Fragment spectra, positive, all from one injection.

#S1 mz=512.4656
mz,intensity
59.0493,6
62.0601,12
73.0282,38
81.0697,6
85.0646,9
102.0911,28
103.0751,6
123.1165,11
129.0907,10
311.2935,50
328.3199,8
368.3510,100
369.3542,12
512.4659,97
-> The ion is C31H62NO4+. Likely class: Fatty Acyls. RT 8.1 min.
Peak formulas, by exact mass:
- m/z 59.0493 C3H7O+
- m/z 62.0601 C2H8NO+
- m/z 73.0282 C3H5O2+
- m/z 81.0697 C6H9+
- m/z 85.0646 C5H9O+
- m/z 102.0911 C5H12NO+
- m/z 103.0751 C5H11O2+
- m/z 123.1165 C9H15+
- m/z 129.0907 C7H13O2+
- m/z 311.2935 C20H39O2+
- m/z 328.3199 C20H42NO2+
- m/z 368.3510 C23H46NO2+
- m/z 512.4659 precursor

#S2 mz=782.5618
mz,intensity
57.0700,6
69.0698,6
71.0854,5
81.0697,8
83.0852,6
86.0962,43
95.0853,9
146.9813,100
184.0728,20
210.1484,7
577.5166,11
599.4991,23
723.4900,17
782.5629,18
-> [M+Na]+ of PC 34:1, C42H82NO8P. RT 8.1 min.
Peak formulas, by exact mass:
- m/z 57.0700 C4H9+
- m/z 69.0698 C5H9+
- m/z 71.0854 C5H11+
- m/z 81.0697 C6H9+
- m/z 83.0852 C6H11+
- m/z 86.0962 C5H12N+
- m/z 95.0853 C7H11+
- m/z 146.9813 C2H5NaO4P+
- m/z 210.1484 C12H20NO2+
- m/z 599.4991 C37H68NaO4+
- m/z 723.4900 C39H73NaO8P+ (C3H9N lost)
- m/z 782.5629 precursor

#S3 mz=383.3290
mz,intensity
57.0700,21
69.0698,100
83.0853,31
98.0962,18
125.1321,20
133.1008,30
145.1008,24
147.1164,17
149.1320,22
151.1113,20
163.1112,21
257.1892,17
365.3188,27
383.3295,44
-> The ion is C27H43O+. RT 8.1 min.
Peak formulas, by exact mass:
- m/z 57.0700 C4H9+
- m/z 69.0698 C5H9+
- m/z 83.0853 C6H11+
- m/z 125.1321 C9H17+
- m/z 133.1008 C10H13+
- m/z 145.1008 C11H13+
- m/z 147.1164 C11H15+
- m/z 149.1320 C11H17+
- m/z 151.1113 C10H15O+
- m/z 163.1112 C11H15O+
- m/z 257.1892 C18H25O+
- m/z 365.3188 C27H41+ (H2O lost)
- m/z 383.3295 precursor

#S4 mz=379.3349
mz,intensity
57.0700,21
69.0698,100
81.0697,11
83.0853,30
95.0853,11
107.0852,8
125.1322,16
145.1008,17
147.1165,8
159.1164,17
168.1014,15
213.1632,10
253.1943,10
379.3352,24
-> The ion is C28H43+. Likely class: Steroids and steroid derivatives. RT 8.1 min.
Chance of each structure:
- Ergosterol, CC(C)C(C)C=CC(C)C1CCC2C3=CC=C4CC(O)CCC4(C)C3CCC21C as [M+H-H2O]+ 26%
- CC(C)C(C)C=CC(C)C1CCC2C3C(O)C=C4CC(O)CCC4(C)C3CCC12C as [M+H-2H2O]+ 8%
- CC1=C(C=CC2=CCCC3(C)C2CCC3C(C)C=CC(C)C(C)C)CC(O)CC1 as [M+H-H2O]+ 4%
- ergosta-7,22-diene-3beta,6beta-diol, CC(C)C(C)C=CC(C)C1CCC2C3=CC(O)C4CC(O)CCC4(C)C3CCC21C as [M+H-2H2O]+ 3%
- other 59%
Peak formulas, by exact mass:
- m/z 57.0700 C4H9+
- m/z 69.0698 C5H9+
- m/z 81.0697 C6H9+
- m/z 83.0853 C6H11+
- m/z 95.0853 C7H11+
- m/z 107.0852 C8H11+
- m/z 125.1322 C9H17+
- m/z 145.1008 C11H13+
- m/z 147.1165 C11H15+
- m/z 159.1164 C12H15+
- m/z 213.1632 C16H21+
- m/z 253.1943 C19H25+
- m/z 379.3352 precursor

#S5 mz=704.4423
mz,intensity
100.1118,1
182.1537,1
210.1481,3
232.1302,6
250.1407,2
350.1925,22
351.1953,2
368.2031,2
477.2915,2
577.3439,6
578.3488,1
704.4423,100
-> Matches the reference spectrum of Enniatin A. Formula C36H63N3O9, ion [M+Na]+, structure O1C(=O)C(C(C)CC)N(C)C(=O)C(C(C)C)OC(=O)C(C(C)CC)N(C)C(=O)C(C(C)C)OC(=O)C(C(C)CC)N(C)C(=O)C1C(C)C. Regioisomers cannot be ruled out by MS2. Class: Organic acids and derivatives / Peptidomimetics. RT 8.2 min.
Peak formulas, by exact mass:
- m/z 100.1118 C6H14N+
- m/z 182.1537 C11H20NO+
- m/z 210.1481 C12H20NO2+
- m/z 232.1302 C12H19NNaO2+
- m/z 250.1407 C12H21NNaO3+
- m/z 477.2915 C24H42N2NaO6+
- m/z 577.3439 C29H50N2NaO8+
- m/z 704.4423 precursor

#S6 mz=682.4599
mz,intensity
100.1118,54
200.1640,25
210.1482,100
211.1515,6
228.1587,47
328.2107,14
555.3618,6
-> [M+H]+, C36H63N3O9, CCC(C)C1C(=O)OC(C(C)C)C(=O)N(C)C(C(C)CC)C(=O)OC(C(C)C)C(=O)N(C)C(C(C)CC)C(=O)OC(C(C)C)C(=O)N1C, Enniatin A [level 2] Isomers are not excluded. Belongs to Organic acids and derivatives > Peptidomimetics. RT 8.2 min.
Peak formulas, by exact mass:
- m/z 100.1118 C6H14N+
- m/z 200.1640 C11H22NO2+
- m/z 210.1482 C12H20NO2+
- m/z 228.1587 C12H22NO3+
- m/z 328.2107 C17H30NO5+
- m/z 555.3618 C29H51N2O8+

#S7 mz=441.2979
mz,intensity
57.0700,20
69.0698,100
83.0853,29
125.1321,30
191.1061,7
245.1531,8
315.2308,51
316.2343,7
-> The ion is C28H41O4+. RT 8.2 min.
Peak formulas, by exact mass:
- m/z 57.0700 C4H9+
- m/z 69.0698 C5H9+
- m/z 83.0853 C6H11+
- m/z 125.1321 C9H17+
- m/z 191.1061 C12H15O2+
- m/z 245.1531 C16H21O2+
- m/z 315.2308 C21H31O2+

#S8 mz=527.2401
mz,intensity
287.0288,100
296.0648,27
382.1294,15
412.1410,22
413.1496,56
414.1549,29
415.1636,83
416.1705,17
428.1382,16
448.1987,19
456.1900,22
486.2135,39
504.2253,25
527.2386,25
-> Unknown. RT 8.3 min.

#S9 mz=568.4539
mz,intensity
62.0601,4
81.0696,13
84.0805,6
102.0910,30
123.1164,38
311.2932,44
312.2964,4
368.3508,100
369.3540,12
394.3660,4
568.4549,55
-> Likely formula C33H61NO6 ([M+H]+, ion C33H62NO6+). Likely class: Fatty Acyls. RT 8.3 min.
Chance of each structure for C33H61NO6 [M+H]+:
- CCCCCCCCCCCCCCCCCC(=O)OCCN1C(C)(C)CC(OC(=O)CCC(=O)O)CC1(C)C (in silico) 22%
- other 78%
Peak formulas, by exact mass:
- m/z 62.0601 C2H8NO+
- m/z 81.0696 C6H9+
- m/z 84.0805 C5H10N+
- m/z 102.0910 C5H12NO+
- m/z 123.1164 C9H15+
- m/z 311.2932 C20H39O2+
- m/z 368.3508 C23H46NO2+
- m/z 394.3660 C25H48NO2+
- m/z 568.4549 precursor

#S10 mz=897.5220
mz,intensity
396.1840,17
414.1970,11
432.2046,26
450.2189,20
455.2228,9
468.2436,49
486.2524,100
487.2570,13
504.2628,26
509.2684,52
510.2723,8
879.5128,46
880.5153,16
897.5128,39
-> No confident match or formula. RT 8.3 min.

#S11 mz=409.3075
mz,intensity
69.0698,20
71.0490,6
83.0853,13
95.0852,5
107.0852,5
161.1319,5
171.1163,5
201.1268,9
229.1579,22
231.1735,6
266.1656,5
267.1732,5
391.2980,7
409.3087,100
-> The ion is C28H41O2+. RT 8.3 min.
Peak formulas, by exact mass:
- m/z 69.0698 C5H9+
- m/z 71.0490 C4H7O+
- m/z 83.0853 C6H11+
- m/z 95.0852 C7H11+
- m/z 107.0852 C8H11+
- m/z 161.1319 C12H17+
- m/z 171.1163 C13H15+
- m/z 201.1268 C14H17O+
- m/z 229.1579 C16H21O+
- m/z 231.1735 C16H23O+
- m/z 266.1656 C19H22O+•
- m/z 267.1732 C19H23O+
- m/z 391.2980 C28H39O+ (H2O lost)
- m/z 409.3087 precursor

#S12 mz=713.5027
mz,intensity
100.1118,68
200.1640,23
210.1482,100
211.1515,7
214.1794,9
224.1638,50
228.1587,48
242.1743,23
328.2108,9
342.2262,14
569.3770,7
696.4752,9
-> Level 3: related to the [M+NH4]+ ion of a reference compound, CCC(C)C1C(=O)OC(C(C)C)C(=O)N(C)C(C(C)C)C(=O)OC(C(C)C)C(=O)N(C)C(C(C)C)C(=O)OC(CC(C)C)C(=O)N1C, with +C2H4 (+28.0313 Da). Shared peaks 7, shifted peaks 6. Likely C37H65N3O9, observed as [M+NH4]+. The scaffold is a hypothesis. RT 8.4 min.
Peak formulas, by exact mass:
- m/z 100.1118 C6H14N+
- m/z 200.1640 C11H22NO2+
- m/z 210.1482 C12H20NO2+
- m/z 214.1794 C12H24NO2+
- m/z 224.1638 C13H22NO2+
- m/z 228.1587 C12H22NO3+
- m/z 242.1743 C13H24NO3+
- m/z 328.2108 C17H30NO5+
- m/z 569.3770 C30H53N2O8+
- m/z 696.4752 C37H66N3O9+ (NH3 lost)

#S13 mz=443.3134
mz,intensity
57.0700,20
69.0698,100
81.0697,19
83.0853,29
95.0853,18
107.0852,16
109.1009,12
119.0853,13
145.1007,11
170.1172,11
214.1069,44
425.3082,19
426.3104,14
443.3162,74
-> The ion is C28H43O4+. RT 8.4 min.
Peak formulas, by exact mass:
- m/z 57.0700 C4H9+
- m/z 69.0698 C5H9+
- m/z 81.0697 C6H9+
- m/z 83.0853 C6H11+
- m/z 95.0853 C7H11+
- m/z 107.0852 C8H11+
- m/z 109.1009 C8H13+
- m/z 119.0853 C9H11+
- m/z 145.1007 C11H13+
- m/z 426.3104 C28H42O3+•
- m/z 443.3162 precursor

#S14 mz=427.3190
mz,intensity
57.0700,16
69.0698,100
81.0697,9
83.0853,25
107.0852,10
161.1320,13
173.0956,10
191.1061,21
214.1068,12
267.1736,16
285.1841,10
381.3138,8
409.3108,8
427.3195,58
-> Likely formula C28H42O3 ([M+H]+, ion C28H43O3+). Likely class: Steroids and steroid derivatives. RT 8.4 min.
Chance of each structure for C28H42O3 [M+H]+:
- 5,8-Epidioxyergosta-6,9(11),22-trien-3-ol, CC(C)C(C)C=CC(C)C1CCC2C34C=CC5(CC(O)CCC5(C)C3=CCC12C)OO4 7%
- CC(C)C(C)C=CC(C)C1CCC2C3C(=O)C4OC45CC(O)CCC5(C)C3=CCC12C 6%
- other 87%
Peak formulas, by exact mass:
- m/z 57.0700 C4H9+
- m/z 69.0698 C5H9+
- m/z 81.0697 C6H9+
- m/z 83.0853 C6H11+
- m/z 107.0852 C8H11+
- m/z 161.1320 C12H17+
- m/z 173.0956 C12H13O+
- m/z 191.1061 C12H15O2+
- m/z 267.1736 C19H23O+
- m/z 285.1841 C19H25O2+
- m/z 381.3138 C27H41O+ (CH2O2 lost)
- m/z 427.3195 precursor

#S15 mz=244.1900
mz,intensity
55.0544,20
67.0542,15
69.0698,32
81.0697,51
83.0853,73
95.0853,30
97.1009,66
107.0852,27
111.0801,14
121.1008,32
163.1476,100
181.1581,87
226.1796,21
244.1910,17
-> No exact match. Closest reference: Brassylic acid, O=C(O)CCCCCCCCCCCC(=O)O ([M+H]+ 245.1747), shifted by -0.9840 (+HN -O). 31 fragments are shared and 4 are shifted. So [M+H]+ of C13H25NO3. Probably O replaced by NH (such as acid to amide); the site is not known. The link is tentative. RT 8.5 min.
Peak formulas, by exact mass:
- m/z 55.0544 C4H7+
- m/z 67.0542 C5H7+
- m/z 69.0698 C5H9+
- m/z 81.0697 C6H9+
- m/z 83.0853 C6H11+
- m/z 95.0853 C7H11+
- m/z 97.1009 C7H13+
- m/z 107.0852 C8H11+
- m/z 111.0801 C7H11O+
- m/z 121.1008 C9H13+
- m/z 163.1476 C12H19+ (CH7NO3 lost)
- m/z 181.1581 C12H21O+ (CH5NO2 lost)
- m/z 226.1796 C13H24NO2+ (H2O lost)
- m/z 244.1910 precursor

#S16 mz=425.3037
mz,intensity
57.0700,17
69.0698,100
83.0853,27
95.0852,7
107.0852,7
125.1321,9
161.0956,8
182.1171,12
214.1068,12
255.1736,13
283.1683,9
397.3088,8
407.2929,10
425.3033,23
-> The ion is C28H41O3+. RT 8.7 min.
Peak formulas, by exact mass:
- m/z 57.0700 C4H9+
- m/z 69.0698 C5H9+
- m/z 83.0853 C6H11+
- m/z 95.0852 C7H11+
- m/z 107.0852 C8H11+
- m/z 125.1321 C9H17+
- m/z 161.0956 C11H13O+
- m/z 255.1736 C18H23O+
- m/z 283.1683 C19H23O2+
- m/z 397.3088 C27H41O2+ (CO lost)
- m/z 407.2929 C28H39O2+ (H2O lost)
- m/z 425.3033 precursor

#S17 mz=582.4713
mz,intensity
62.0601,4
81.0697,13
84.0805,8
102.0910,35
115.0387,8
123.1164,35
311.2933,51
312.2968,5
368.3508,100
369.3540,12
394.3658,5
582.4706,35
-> The ion is C34H64NO6+. RT 8.7 min.
Peak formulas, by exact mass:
- m/z 62.0601 C2H8NO+
- m/z 81.0697 C6H9+
- m/z 84.0805 C5H10N+
- m/z 102.0910 C5H12NO+
- m/z 115.0387 C5H7O3+
- m/z 123.1164 C9H15+
- m/z 311.2933 C20H39O2+
- m/z 368.3508 C23H46NO2+
- m/z 394.3658 C25H48NO2+
- m/z 582.4706 precursor

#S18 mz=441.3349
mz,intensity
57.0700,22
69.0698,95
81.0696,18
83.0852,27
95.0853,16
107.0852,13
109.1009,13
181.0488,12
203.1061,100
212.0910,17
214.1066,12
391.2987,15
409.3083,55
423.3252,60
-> The ion is C29H45O3+. RT 8.7 min.
Peak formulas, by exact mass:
- m/z 57.0700 C4H9+
- m/z 69.0698 C5H9+
- m/z 81.0696 C6H9+
- m/z 83.0852 C6H11+
- m/z 95.0853 C7H11+
- m/z 107.0852 C8H11+
- m/z 109.1009 C8H13+
- m/z 203.1061 C13H15O2+
- m/z 391.2987 C28H39O+ (CH6O2 lost)
- m/z 409.3083 C28H41O2+ (CH4O lost)
- m/z 423.3252 C29H43O2+ (H2O lost)

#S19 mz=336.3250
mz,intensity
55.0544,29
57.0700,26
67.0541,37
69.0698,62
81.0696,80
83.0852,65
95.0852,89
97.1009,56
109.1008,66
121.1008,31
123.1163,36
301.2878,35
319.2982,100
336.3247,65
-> Likely formula C22H41NO ([M+H]+, ion C22H42NO+). RT 8.8 min.
Peak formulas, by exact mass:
- m/z 55.0544 C4H7+
- m/z 57.0700 C4H9+
- m/z 67.0541 C5H7+
- m/z 69.0698 C5H9+
- m/z 81.0696 C6H9+
- m/z 83.0852 C6H11+
- m/z 95.0852 C7H11+
- m/z 97.1009 C7H13+
- m/z 109.1008 C8H13+
- m/z 121.1008 C9H13+
- m/z 123.1163 C9H15+
- m/z 301.2878 C22H37+ (H2O + NH3 lost)
- m/z 319.2982 C22H39O+ (NH3 lost)
- m/z 336.3247 precursor

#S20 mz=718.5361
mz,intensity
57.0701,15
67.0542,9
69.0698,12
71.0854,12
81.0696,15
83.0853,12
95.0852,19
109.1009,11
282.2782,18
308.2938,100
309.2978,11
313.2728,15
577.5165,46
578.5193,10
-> phosphatidylethanolamine; PE 34:1; C39H76NO8P; [M+H]+. RT 8.9 min.
Peak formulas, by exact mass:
- m/z 57.0701 C4H9+
- m/z 67.0542 C5H7+
- m/z 69.0698 C5H9+
- m/z 71.0854 C5H11+
- m/z 81.0696 C6H9+
- m/z 83.0853 C6H11+
- m/z 95.0852 C7H11+
- m/z 109.1009 C8H13+
- m/z 282.2782 C18H36NO+
- m/z 308.2938 C20H38NO+
- m/z 313.2728 C19H37O3+
- m/z 577.5165 C37H69O4+

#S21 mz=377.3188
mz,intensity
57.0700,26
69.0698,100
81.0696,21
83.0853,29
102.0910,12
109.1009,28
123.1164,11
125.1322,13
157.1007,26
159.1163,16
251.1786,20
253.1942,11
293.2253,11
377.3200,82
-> The ion is C28H41+. Likely class: Steroids and steroid derivatives. RT 9.0 min.
Peak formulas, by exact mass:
- m/z 57.0700 C4H9+
- m/z 69.0698 C5H9+
- m/z 81.0696 C6H9+
- m/z 83.0853 C6H11+
- m/z 109.1009 C8H13+
- m/z 123.1164 C9H15+
- m/z 125.1322 C9H17+
- m/z 157.1007 C12H13+
- m/z 159.1163 C12H15+
- m/z 251.1786 C19H23+
- m/z 253.1942 C19H25+
- m/z 293.2253 C22H29+ (C6H12 lost)
- m/z 377.3200 precursor

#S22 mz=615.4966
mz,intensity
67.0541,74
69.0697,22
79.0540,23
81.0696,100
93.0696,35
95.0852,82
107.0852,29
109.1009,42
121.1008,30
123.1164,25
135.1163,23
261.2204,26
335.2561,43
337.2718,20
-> The ion is C39H67O5+. RT 9.0 min.
Peak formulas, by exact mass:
- m/z 67.0541 C5H7+
- m/z 69.0697 C5H9+
- m/z 79.0540 C6H7+
- m/z 81.0696 C6H9+
- m/z 93.0696 C7H9+
- m/z 95.0852 C7H11+
- m/z 107.0852 C8H11+
- m/z 109.1009 C8H13+
- m/z 121.1008 C9H13+
- m/z 123.1164 C9H15+
- m/z 135.1163 C10H15+
- m/z 261.2204 C18H29O+
- m/z 335.2561 C21H35O3+
- m/z 337.2718 C21H37O3+

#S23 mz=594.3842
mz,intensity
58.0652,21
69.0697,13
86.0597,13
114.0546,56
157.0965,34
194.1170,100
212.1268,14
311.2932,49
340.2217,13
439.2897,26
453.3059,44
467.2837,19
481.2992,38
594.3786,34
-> Likely formula C30H51N5O7 ([M+H]+, ion C30H52N5O7+). Likely class: Peptidomimetics. RT 9.1 min.
Chance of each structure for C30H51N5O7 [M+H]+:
- Destruxin B, CCC(C)C1N=C(O)C2CCCN2C(=O)C(CC(C)C)OC(=O)CCN=C(O)C(C)N(C)C(=O)C(C(C)C)N(C)C1=O 30%
- Bursaphelocide-B, CCC(C)C1N=C(O)C2CCCN2C(=O)C(C(C)CC)OC(=O)CCN=C(O)C(C)N(C)C(=O)C(C(C)C)N(C)C1=O 5%
- CCC(C)C1OC(=O)CCNC(=O)C(C)N(C)C(=O)C(C(C)C)N(C)C(=O)C(CC(C)C)NC(=O)C2CCCN2C1=O 3%
- other 62%
Peak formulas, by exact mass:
- m/z 58.0652 C3H8N+
- m/z 69.0697 C5H9+
- m/z 86.0597 C4H8NO+
- m/z 114.0546 C5H8NO2+
- m/z 157.0965 C7H13N2O2+
- m/z 194.1170 C11H16NO2+
- m/z 212.1268 C11H18NO3+
- m/z 311.2932 C20H39O2+
- m/z 340.2217 C17H30N3O4+
- m/z 439.2897 C22H39N4O5+
- m/z 453.3059 C23H41N4O5+
- m/z 467.2837 C23H39N4O6+
- m/z 481.2992 C24H41N4O6+
- m/z 594.3786 precursor

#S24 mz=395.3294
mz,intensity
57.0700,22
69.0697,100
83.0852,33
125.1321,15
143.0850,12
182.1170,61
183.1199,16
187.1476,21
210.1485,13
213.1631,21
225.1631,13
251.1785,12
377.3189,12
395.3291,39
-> The ion is C28H43O+. RT 9.1 min.
Chance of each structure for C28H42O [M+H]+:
- CC(C)C(C)C=CC(C)C1CC=C2C3=C(CCC21C)C1(C)CCC(O)CC1=CC3 31%
- other 69%
Peak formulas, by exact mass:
- m/z 57.0700 C4H9+
- m/z 69.0697 C5H9+
- m/z 83.0852 C6H11+
- m/z 125.1321 C9H17+
- m/z 143.0850 C11H11+
- m/z 187.1476 C14H19+
- m/z 213.1631 C16H21+
- m/z 225.1631 C17H21+
- m/z 251.1785 C19H23+
- m/z 377.3189 C28H41+ (H2O lost)
- m/z 395.3291 precursor

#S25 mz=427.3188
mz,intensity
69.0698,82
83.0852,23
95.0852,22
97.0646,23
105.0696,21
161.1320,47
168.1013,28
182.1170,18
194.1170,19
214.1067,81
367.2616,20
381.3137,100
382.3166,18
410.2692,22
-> The ion is C28H43O3+. RT 9.1 min.
Peak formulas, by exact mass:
- m/z 69.0698 C5H9+
- m/z 83.0852 C6H11+
- m/z 95.0852 C7H11+
- m/z 97.0646 C6H9O+
- m/z 105.0696 C8H9+
- m/z 161.1320 C12H17+
- m/z 367.2616 C25H35O2+ (C3H8O lost)
- m/z 381.3137 C27H41O+ (CH2O2 lost)

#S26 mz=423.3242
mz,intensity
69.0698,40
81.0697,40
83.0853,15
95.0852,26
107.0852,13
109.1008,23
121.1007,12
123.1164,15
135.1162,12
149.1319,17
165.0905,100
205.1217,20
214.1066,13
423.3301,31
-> The ion is C29H43O2+. Likely class: Prenol lipids. RT 9.1 min.
Chance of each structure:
- Vatiquinone, CC(C)=CCCC(C)=CCCC(C)=CCCC(C)(O)CCC1=C(C)C(=O)C(C)=C(C)C1=O as [M+H-H2O]+ 30%
- CC(C)=CCCC(C)=CC=CC(C)=CCCC1(C)CCc2c(C)c(O)c(C)c(C)c2O1 as [M+H]+ 10%
- other 60%
Peak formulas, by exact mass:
- m/z 69.0698 C5H9+
- m/z 81.0697 C6H9+
- m/z 83.0853 C6H11+
- m/z 95.0852 C7H11+
- m/z 107.0852 C8H11+
- m/z 109.1008 C8H13+
- m/z 121.1007 C9H13+
- m/z 123.1164 C9H15+
- m/z 135.1162 C10H15+
- m/z 149.1319 C11H17+
- m/z 165.0905 C10H13O2+
- m/z 205.1217 C13H17O2+

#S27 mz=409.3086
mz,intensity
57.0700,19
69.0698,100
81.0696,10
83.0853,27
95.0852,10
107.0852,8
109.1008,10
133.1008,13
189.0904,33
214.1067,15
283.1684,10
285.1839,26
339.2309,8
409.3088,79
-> Likely formula C28H40O2 ([M+H]+, ion C28H41O2+). RT 9.2 min.
Chance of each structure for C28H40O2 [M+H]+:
- ganodesterone, CC(C)C(C)C=CC(C)C1CCC2C3=CC(=O)C4=CC(=O)CCC4(C)C3CCC21C 14%
- CC(C)C(C)C=CC(C)C1CCC2C3=C(CCC21C)C1(C)CCC(=O)CC1=CC3=O (in silico) 10%
- other 76%
Peak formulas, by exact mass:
- m/z 57.0700 C4H9+
- m/z 69.0698 C5H9+
- m/z 81.0696 C6H9+
- m/z 83.0853 C6H11+
- m/z 95.0852 C7H11+
- m/z 107.0852 C8H11+
- m/z 109.1008 C8H13+
- m/z 133.1008 C10H13+
- m/z 189.0904 C12H13O2+
- m/z 283.1684 C19H23O2+
- m/z 285.1839 C19H25O2+
- m/z 339.2309 C23H31O2+ (C5H10 lost)
- m/z 409.3088 precursor

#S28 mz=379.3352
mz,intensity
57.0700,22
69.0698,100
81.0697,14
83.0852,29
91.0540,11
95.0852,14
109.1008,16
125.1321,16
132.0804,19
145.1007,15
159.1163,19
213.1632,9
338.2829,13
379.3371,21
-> The ion is C28H43+. Likely class: Steroids and steroid derivatives. RT 9.2 min.
Chance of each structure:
- Ergosterol, CC(C)C(C)C=CC(C)C1CCC2C3=CC=C4CC(O)CCC4(C)C3CCC21C as [M+H-H2O]+ 26%
- CC(C)C(C)C=CC(C)C1CCC2C3C(O)C=C4CC(O)CCC4(C)C3CCC12C as [M+H-2H2O]+ 8%
- CC1=C(C=CC2=CCCC3(C)C2CCC3C(C)C=CC(C)C(C)C)CC(O)CC1 as [M+H-H2O]+ 4%
- ergosta-7,22-diene-3beta,6beta-diol, CC(C)C(C)C=CC(C)C1CCC2C3=CC(O)C4CC(O)CCC4(C)C3CCC21C as [M+H-2H2O]+ 3%
- other 59%
Peak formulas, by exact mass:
- m/z 57.0700 C4H9+
- m/z 69.0698 C5H9+
- m/z 81.0697 C6H9+
- m/z 83.0852 C6H11+
- m/z 91.0540 C7H7+
- m/z 95.0852 C7H11+
- m/z 109.1008 C8H13+
- m/z 125.1321 C9H17+
- m/z 145.1007 C11H13+
- m/z 159.1163 C12H15+
- m/z 213.1632 C16H21+
- m/z 379.3371 precursor

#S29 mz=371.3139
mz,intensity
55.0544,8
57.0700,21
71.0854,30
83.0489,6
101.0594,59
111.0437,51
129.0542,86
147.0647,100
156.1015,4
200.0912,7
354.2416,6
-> [M+H]+, C22H42O4, CCCCC(CC)COC(=O)CCCCC(=O)OCC(CC)CCCC, Di(2-ethylhexyl) adipate [level 2]. (Fatty Acyls). RT 9.2 min.
Peak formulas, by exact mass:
- m/z 55.0544 C4H7+
- m/z 57.0700 C4H9+ (piece *CCCC)
- m/z 71.0854 C5H11+
- m/z 83.0489 C5H7O+
- m/z 101.0594 C5H9O2+
- m/z 111.0437 C6H7O2+
- m/z 129.0542 C6H9O3+
- m/z 147.0647 C6H11O4+

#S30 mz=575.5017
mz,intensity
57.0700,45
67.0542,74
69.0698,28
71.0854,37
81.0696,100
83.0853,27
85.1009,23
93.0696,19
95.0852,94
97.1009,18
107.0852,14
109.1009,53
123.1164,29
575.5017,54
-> The ion is C37H67O4+. Likely class: Glycerolipids. RT 9.3 min.
Peak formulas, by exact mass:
- m/z 57.0700 C4H9+
- m/z 67.0542 C5H7+
- m/z 69.0698 C5H9+
- m/z 71.0854 C5H11+
- m/z 81.0696 C6H9+
- m/z 83.0853 C6H11+
- m/z 85.1009 C6H13+
- m/z 93.0696 C7H9+
- m/z 95.0852 C7H11+
- m/z 97.1009 C7H13+
- m/z 107.0852 C8H11+
- m/z 109.1009 C8H13+
- m/z 123.1164 C9H15+
- m/z 575.5017 precursor

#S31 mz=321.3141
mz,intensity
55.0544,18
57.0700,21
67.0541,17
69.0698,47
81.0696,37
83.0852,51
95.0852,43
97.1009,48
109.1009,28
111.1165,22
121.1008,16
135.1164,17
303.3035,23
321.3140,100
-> The ion is C22H41O+. Likely class: Fatty Acyls. RT 9.3 min.
Peak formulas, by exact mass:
- m/z 55.0544 C4H7+
- m/z 57.0700 C4H9+
- m/z 67.0541 C5H7+
- m/z 69.0698 C5H9+
- m/z 81.0696 C6H9+
- m/z 83.0852 C6H11+
- m/z 95.0852 C7H11+
- m/z 97.1009 C7H13+
- m/z 109.1009 C8H13+
- m/z 111.1165 C8H15+
- m/z 121.1008 C9H13+
- m/z 135.1164 C10H15+
- m/z 303.3035 C22H39+ (H2O lost)
- m/z 321.3140 precursor

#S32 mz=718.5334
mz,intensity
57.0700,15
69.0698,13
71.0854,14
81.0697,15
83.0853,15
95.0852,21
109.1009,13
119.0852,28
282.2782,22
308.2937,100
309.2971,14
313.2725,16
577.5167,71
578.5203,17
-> Level 3: PE 34:1 | C39H76NO8P | [M+H]+. RT 9.3 min.
Peak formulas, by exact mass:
- m/z 57.0700 C4H9+
- m/z 69.0698 C5H9+
- m/z 71.0854 C5H11+
- m/z 81.0697 C6H9+
- m/z 83.0853 C6H11+
- m/z 95.0852 C7H11+
- m/z 109.1009 C8H13+
- m/z 119.0852 C9H11+
- m/z 282.2782 C18H36NO+
- m/z 308.2937 C20H38NO+
- m/z 313.2725 C19H37O3+
- m/z 577.5167 C37H69O4+

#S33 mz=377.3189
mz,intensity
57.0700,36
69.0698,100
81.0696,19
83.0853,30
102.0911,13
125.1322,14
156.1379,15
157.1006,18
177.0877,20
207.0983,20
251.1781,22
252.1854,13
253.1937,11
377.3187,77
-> The ion is C28H41+. RT 9.3 min.
Peak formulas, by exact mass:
- m/z 57.0700 C4H9+
- m/z 69.0698 C5H9+
- m/z 81.0696 C6H9+
- m/z 83.0853 C6H11+
- m/z 125.1322 C9H17+
- m/z 157.1006 C12H13+
- m/z 251.1781 C19H23+
- m/z 253.1937 C19H25+
- m/z 377.3187 precursor

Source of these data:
Organism or sample type: Alternaria
Acquired on: Q Exactive
Extract: ethyl acetate
Material: fungal culture extract
Method: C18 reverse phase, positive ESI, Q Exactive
Time: 3 weeks
Study: Chemical and Genetic Fungal Diversity
